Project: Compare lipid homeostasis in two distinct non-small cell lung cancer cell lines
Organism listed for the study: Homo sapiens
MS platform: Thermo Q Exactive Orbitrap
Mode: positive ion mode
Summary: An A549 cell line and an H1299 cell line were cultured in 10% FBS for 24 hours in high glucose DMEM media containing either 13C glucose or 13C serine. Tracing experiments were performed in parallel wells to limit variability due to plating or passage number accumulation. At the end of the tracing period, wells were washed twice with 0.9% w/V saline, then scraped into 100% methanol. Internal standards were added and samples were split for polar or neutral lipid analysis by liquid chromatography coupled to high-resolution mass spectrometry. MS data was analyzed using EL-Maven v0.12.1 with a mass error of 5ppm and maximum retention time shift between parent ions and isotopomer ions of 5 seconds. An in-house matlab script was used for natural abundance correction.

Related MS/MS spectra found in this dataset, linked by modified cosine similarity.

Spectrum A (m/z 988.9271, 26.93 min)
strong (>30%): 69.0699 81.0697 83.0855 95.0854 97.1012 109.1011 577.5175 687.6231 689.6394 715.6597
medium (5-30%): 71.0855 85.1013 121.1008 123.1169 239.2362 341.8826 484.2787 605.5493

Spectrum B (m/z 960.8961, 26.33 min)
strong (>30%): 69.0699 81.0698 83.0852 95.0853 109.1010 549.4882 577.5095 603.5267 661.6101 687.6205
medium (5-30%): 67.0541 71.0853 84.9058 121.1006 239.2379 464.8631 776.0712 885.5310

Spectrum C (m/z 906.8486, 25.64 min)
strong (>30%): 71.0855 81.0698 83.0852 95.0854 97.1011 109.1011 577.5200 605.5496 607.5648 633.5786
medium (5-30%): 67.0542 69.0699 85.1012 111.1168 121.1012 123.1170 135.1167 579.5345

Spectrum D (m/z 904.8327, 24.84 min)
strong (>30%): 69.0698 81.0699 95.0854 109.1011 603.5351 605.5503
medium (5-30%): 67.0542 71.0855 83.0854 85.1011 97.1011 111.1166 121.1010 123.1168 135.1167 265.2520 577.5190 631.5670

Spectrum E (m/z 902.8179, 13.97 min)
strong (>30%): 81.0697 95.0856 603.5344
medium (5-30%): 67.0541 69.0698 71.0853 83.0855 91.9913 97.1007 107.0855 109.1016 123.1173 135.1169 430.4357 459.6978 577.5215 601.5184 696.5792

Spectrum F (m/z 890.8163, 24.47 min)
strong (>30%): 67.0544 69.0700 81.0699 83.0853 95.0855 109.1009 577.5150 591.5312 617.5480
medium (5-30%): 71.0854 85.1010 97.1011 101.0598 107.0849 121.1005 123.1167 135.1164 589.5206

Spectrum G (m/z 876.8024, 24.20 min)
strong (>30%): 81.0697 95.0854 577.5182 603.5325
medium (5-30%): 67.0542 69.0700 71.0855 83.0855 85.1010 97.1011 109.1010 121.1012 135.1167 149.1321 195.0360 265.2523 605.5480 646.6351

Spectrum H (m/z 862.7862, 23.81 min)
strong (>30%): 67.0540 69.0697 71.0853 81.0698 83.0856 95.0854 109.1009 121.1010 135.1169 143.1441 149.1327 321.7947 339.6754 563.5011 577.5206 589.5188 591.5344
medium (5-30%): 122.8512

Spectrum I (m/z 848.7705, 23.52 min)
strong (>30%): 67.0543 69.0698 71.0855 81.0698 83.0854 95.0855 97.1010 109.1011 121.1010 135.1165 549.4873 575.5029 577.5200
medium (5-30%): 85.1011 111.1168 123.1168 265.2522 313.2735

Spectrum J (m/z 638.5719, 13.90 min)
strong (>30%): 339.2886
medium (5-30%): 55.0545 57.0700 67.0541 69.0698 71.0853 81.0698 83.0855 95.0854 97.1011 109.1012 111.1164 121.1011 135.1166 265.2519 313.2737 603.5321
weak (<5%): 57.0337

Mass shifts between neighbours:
F to D: +14.0164, +CH2
I to F: +42.0458, +C3H6
F to A: +98.1107, +C7H14
F to E: +12.0016, +C
H to F: +28.0302, +C2H4
J to D: +266.2608, +C18H34O
G to D: +28.0303, +C2H4
D to B: +56.0634, +C4H8
I to C: +58.0781, +C4H10

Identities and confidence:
F: [M+NH4]+ of TG 53:2, C56H104O6 (rule-based lipid annotation).
D: triacylglycerol; TG 54:2; C57H106O6; [M+NH4]+.
I: Lipid: TG 50:2 (C53H98O6, [M+NH4]+). Sum composition; the individual chains are not resolved.
A: Level 3: TG 60:2 | C63H118O6 | [M+NH4]+.
E: Lipid: TG 54:3 (C57H104O6, [M+NH4]+). Sum composition; the individual chains are not resolved.
H: triacylglycerol; TG 51:2; C54H100O6; [M+NH4]+.
J: Head-group and chain ions give diacylglycerol: DG 18:1_18:1, C39H72O5, [M+NH4]+.
G: Lipid: TG 52:2 (C55H102O6, [M+NH4]+). Only the total of carbons and double bonds is known.
B: Ion C61H118NO6+, likely [M+NH4]+ of C61H114O6; structure open.
C: Level 3: TG 54:1 | C57H108O6 | [M+NH4]+.
